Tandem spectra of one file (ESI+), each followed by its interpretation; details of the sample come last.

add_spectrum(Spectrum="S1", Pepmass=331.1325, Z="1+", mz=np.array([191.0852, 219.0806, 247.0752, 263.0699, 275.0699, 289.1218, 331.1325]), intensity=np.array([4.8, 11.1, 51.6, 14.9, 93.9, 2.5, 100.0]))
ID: Ion formula probably C22H19O3+. RT 10.7 min.

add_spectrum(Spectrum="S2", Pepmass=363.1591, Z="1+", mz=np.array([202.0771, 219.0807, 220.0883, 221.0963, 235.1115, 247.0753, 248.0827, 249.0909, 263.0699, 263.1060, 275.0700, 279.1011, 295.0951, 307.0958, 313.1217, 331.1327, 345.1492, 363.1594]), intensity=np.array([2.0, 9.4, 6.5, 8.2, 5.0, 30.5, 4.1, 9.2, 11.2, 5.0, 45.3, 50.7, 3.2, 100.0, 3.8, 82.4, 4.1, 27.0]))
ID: Level 3: related to the [M+H-H2O]+ ion of Butyrolactone I, COC(=O)C1(Cc2ccc(O)c(CC=C(C)C)c2)OC(=O)C(O)=C1c1ccc(O)cc1, with -CO2 (-43.9898 Da). That gives C23H23O4+. Treat the relationship as a lead only. RT 10.7 min.

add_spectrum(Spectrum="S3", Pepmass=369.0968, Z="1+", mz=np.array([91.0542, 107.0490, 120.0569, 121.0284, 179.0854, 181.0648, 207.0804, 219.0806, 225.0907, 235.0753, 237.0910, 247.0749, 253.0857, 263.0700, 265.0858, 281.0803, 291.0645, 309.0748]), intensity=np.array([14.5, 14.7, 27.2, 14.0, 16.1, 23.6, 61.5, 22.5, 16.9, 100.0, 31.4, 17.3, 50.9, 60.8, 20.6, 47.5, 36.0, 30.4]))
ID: Composition C20H17O7+; not identified further. RT 10.7 min.

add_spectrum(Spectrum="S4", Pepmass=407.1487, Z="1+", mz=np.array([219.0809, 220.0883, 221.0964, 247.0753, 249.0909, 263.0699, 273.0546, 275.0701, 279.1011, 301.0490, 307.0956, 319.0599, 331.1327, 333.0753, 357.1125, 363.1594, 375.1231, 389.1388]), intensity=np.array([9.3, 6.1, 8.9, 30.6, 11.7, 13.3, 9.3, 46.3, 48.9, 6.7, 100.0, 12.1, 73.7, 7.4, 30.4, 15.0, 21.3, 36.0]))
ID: Likely formula C24H22O6 ([M+H]+, ion C24H23O6+). RT 10.7 min.
Ranked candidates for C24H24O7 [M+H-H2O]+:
- Butyrolactone I, COC(=O)C1(Cc2ccc(O)c(CC=C(C)C)c2)OC(=O)C(O)=C1c1ccc(O)cc1 0.12
- not listed 0.88

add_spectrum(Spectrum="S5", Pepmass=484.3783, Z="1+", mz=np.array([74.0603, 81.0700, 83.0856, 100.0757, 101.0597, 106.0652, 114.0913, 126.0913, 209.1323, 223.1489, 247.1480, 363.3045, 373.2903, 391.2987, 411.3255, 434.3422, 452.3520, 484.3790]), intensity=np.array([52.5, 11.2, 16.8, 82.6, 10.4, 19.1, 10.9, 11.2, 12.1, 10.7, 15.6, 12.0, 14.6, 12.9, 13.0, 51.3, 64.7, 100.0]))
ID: Precursor ion composition C31H50NO3+; no structure assigned. RT 10.8 min.

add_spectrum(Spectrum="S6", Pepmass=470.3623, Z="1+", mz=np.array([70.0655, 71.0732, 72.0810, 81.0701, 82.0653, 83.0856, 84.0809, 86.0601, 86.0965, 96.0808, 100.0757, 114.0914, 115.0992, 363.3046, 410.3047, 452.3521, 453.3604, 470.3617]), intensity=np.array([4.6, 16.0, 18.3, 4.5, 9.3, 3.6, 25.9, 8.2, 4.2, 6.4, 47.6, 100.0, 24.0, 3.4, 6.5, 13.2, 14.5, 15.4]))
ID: Ion formula probably C30H48NO3+. RT 10.7 min.

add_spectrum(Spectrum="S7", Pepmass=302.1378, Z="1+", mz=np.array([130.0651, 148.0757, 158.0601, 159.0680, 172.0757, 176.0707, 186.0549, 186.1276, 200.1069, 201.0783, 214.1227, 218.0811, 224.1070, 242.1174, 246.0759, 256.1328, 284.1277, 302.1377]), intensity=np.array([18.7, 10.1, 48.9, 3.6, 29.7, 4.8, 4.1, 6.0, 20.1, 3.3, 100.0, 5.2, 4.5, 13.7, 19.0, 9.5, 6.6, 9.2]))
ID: Likely formula C17H19NO4 ([M+H]+, ion C17H20NO4+). RT 10.9 min.

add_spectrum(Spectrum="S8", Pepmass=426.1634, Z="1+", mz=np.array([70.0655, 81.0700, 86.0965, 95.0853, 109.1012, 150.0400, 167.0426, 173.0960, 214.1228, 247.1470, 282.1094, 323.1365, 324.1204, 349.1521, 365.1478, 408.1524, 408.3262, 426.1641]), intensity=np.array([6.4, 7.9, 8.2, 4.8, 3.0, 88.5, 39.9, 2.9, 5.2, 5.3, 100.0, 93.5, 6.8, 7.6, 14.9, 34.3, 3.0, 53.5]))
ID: Likely formula C20H25N3O6 ([M+Na]+, ion C20H25N3NaO6+). RT 9.9 min.

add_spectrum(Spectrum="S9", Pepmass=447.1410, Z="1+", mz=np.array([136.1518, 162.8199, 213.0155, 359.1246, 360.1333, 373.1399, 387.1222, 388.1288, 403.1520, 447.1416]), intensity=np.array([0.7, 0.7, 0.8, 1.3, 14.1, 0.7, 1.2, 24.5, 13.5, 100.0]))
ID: Likely formula C24H24O7 ([M+Na]+, ion C24H24NaO7+). RT 10.7 min.
Ranked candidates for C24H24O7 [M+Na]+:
- Butyrolactone I, COC(=O)C1(Cc2ccc(O)c(CC=C(C)C)c2)OC(=O)C(O)=C1c1ccc(O)cc1 0.12
- not listed 0.88

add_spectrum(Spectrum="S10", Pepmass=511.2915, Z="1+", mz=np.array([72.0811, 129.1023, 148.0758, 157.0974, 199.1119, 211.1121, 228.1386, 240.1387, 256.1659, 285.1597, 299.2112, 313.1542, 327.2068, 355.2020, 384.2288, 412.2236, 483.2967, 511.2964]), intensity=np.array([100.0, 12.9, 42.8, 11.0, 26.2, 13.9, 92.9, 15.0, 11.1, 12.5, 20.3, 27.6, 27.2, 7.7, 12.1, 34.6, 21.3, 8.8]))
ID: Likely formula C28H38N4O5 ([M+H]+, ion C28H39N4O5+). Likely class: Carboxylic acids and derivatives. RT 10.1 min.

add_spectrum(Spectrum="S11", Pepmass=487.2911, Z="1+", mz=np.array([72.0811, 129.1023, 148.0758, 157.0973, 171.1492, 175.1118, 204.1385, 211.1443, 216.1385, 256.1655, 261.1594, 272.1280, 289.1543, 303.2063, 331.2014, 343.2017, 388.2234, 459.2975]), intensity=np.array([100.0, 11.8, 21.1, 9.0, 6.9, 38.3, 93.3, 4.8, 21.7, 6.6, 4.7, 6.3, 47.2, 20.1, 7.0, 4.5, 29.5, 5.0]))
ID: Likely formula C26H38N4O5 ([M+H]+, ion C26H39N4O5+). Likely class: Carboxylic acids and derivatives. RT 10.8 min.
Ranked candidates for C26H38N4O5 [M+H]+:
- CC(C)=CCc1cc(CC2NC(=O)C(C(C)C)NC(=O)C(C(C)C)NC(=O)CNC2=O)ccc1O (in silico) 0.18
- not listed 0.82

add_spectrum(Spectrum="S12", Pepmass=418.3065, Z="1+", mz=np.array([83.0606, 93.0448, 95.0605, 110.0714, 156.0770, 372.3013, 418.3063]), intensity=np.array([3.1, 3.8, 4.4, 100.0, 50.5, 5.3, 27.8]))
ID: Likely formula C24H39N3O3 ([M+H]+, ion C24H40N3O3+). Likely class: Carboxylic acids and derivatives. RT 10.3 min.

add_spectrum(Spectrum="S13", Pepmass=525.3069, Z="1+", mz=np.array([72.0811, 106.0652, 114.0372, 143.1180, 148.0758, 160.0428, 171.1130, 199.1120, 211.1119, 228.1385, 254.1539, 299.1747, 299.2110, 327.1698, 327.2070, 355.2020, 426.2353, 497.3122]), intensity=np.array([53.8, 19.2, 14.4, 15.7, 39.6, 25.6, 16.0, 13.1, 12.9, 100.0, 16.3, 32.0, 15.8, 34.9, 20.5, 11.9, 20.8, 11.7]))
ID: Composition C29H41N4O5+; not identified further. Another ion of the same compound would help confirm this. RT 10.3 min.

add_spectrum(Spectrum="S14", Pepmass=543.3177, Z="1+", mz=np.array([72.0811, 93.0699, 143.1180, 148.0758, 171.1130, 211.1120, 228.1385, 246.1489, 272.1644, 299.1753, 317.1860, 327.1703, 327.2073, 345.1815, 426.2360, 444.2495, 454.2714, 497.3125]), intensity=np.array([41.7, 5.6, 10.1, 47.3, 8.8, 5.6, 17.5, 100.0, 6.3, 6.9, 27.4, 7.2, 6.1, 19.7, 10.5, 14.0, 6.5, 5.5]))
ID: Likely formula C29H42N4O6 ([M+H]+, ion C29H43N4O6+). Likely class: Carboxylic acids and derivatives. RT 10.3 min.

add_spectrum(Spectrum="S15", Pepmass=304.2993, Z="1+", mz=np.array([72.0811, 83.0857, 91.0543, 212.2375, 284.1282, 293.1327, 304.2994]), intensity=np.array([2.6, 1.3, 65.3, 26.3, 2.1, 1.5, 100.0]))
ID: Benzododecinium, CCCCCCCCCCCC[N+](C)(C)Cc1ccccc1 or a close isomer (C21H38N, [M]+). Likely class: Benzene and substituted derivatives. RT 10.3 min.
Ranked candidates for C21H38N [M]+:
- Benzododecinium, CCCCCCCCCCCC[N+](C)(C)Cc1ccccc1 0.97
- not listed 0.03

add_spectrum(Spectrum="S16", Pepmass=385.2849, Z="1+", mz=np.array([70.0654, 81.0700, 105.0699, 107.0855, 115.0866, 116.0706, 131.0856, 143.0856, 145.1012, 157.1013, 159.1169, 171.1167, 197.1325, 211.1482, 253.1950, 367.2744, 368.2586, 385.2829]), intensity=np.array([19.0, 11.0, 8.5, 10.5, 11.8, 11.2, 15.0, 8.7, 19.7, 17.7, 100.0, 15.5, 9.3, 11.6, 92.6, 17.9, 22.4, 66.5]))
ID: Composition C24H37N2O2+; not identified further. RT 10.6 min.

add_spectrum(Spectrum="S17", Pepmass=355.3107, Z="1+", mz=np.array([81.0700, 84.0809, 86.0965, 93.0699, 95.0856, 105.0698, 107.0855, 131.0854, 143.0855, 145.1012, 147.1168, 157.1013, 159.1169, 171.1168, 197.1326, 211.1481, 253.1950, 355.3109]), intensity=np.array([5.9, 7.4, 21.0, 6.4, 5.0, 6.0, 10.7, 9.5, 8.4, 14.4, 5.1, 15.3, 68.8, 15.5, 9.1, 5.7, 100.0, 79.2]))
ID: Ion formula probably C24H39N2+. RT 9.9 min.

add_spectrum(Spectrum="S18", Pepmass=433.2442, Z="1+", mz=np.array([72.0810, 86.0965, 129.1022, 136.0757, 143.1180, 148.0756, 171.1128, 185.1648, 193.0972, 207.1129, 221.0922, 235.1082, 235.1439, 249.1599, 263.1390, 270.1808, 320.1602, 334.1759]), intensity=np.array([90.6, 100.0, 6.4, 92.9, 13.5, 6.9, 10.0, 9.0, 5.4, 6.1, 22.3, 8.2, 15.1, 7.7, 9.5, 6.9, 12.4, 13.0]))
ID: Likely formula C22H32N4O5 ([M+H]+, ion C22H33N4O5+). Likely class: Carboxylic acids and derivatives. RT 9.9 min.
Ranked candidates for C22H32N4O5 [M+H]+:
- CC1NC(=O)C(Cc2ccc(O)cc2)NC(=O)C(C(C)C)NC(=O)C(C(C)C)NC1=O (in silico) 0.09
- CC1NC(=O)C(C(C)C)NC(=O)C(C(C)C)NC(=O)C(Cc2ccc(O)cc2)NC1=O (in silico) 0.08
- not listed 0.83

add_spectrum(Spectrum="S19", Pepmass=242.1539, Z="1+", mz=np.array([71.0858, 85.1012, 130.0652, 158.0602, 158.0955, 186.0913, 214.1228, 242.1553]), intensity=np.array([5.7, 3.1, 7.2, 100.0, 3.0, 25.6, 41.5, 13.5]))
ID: Composition C16H20NO+; not identified further. RT 10.2 min.

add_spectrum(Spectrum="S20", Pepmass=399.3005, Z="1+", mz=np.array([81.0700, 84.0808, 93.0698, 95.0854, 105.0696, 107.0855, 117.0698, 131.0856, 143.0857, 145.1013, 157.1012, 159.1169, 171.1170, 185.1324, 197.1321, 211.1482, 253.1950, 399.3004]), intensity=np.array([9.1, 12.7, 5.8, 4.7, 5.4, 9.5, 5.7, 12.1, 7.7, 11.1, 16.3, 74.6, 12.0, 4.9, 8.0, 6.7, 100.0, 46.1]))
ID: Ion formula probably C25H39N2O2+. RT 10.7 min.

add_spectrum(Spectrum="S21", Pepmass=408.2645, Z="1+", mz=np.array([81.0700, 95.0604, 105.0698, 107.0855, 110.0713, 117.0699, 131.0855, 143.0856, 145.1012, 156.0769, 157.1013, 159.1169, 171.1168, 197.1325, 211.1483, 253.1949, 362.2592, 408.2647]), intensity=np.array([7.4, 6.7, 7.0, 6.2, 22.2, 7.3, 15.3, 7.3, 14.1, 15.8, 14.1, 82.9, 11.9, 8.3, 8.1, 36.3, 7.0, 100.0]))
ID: Level 4: C25H33N3O2 | [M+H]+. RT 10.5 min.

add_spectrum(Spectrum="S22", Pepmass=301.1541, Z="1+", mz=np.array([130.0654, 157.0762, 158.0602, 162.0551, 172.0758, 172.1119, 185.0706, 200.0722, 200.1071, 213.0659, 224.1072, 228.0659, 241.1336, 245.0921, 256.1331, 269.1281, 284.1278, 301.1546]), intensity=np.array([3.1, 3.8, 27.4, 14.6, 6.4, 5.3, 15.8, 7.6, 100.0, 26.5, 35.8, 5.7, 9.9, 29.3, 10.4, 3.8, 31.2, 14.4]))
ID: Formula only (level 4): C17H20N2O3, [M+H]+. RT 10.3 min.

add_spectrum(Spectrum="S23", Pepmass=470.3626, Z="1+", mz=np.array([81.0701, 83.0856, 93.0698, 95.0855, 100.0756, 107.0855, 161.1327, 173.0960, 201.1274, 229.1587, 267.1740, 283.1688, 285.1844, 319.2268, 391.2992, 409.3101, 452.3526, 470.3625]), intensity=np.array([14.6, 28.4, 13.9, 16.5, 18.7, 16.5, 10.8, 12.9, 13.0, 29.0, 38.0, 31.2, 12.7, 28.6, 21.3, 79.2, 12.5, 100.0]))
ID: Ion formula probably C30H48NO3+. RT 10.0 min.

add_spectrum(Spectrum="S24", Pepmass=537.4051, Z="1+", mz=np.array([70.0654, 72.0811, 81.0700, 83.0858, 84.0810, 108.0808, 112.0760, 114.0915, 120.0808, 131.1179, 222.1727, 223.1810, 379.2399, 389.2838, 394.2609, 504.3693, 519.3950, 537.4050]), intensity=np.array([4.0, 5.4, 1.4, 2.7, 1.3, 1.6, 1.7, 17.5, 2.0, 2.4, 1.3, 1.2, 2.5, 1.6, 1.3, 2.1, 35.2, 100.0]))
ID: Likely formula C34H52N2O3 ([M+H]+, ion C34H53N2O3+). RT 10.2 min.

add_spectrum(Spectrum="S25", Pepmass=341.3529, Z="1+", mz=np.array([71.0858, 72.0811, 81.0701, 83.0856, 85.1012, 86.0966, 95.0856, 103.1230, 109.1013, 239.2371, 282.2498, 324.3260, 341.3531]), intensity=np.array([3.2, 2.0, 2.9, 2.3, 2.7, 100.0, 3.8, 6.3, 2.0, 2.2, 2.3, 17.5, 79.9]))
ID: Likely formula C21H44N2O ([M+H]+, ion C21H45N2O+). Likely class: Fatty Acyls. RT 10.5 min.
Ranked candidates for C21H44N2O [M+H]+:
- N-(5-aminopentyl)hexadecanamide, CCCCCCCCCCCCCCCC(=O)NCCCCCN (in silico) 0.11
- not listed 0.89

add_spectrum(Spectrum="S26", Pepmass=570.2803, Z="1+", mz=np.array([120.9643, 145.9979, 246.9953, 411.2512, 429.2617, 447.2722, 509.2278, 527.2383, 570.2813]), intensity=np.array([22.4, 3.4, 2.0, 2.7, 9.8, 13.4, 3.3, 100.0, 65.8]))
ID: Likely formula C26H46NO9P ([M+Na]+, ion C26H46NNaO9P+). RT 10.4 min.
Ranked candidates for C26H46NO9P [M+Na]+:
- AKML D, CC1CCCC=CCCCCCCCCC(O)C(O)C2OC2C(OP(=O)(O)OCCN)CC=CC(=O)O1 0.43
- not listed 0.57

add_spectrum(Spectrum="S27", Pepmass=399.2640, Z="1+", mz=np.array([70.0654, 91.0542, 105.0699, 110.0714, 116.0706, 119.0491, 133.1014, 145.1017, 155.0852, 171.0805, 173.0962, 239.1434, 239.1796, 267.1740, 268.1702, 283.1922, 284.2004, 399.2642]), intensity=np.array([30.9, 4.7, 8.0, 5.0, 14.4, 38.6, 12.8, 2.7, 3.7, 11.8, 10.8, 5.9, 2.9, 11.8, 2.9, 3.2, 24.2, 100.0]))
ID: C24H35N2O3+ fits the precursor and fragments; [M+H]+ of C24H34N2O3. Structure not assigned. RT 10.0 min.

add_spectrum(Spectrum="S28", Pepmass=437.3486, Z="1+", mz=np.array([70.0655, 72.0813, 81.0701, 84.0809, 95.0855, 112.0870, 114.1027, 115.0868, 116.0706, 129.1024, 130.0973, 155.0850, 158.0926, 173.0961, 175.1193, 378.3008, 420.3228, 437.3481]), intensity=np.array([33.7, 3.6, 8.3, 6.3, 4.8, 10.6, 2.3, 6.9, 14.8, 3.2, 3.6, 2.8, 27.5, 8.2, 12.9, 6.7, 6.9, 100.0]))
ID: Likely formula C24H44N4O3 ([M+H]+, ion C24H45N4O3+). Likely class: Carboxylic acids and derivatives. RT 10.2 min.

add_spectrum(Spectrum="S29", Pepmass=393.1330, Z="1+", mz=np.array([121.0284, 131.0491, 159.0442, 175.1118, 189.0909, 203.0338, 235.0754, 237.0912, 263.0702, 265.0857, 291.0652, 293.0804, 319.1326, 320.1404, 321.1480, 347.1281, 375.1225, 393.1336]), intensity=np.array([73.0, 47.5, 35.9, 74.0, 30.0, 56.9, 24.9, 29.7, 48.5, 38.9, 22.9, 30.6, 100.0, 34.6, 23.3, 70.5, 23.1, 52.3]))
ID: Composition C23H21O6+; not identified further. RT 10.7 min.

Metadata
Sample origin: Ampelomyces
MS platform: Q Exactive
Preparation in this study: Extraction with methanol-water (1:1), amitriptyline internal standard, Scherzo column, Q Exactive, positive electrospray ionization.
This injection: time: 1 month; extract: methanol-water (1:1); material: fungal Mycelia; method: Scherzo column, positive ESI, Q Exactive
Study: Tomato Endophyte Positive Mode
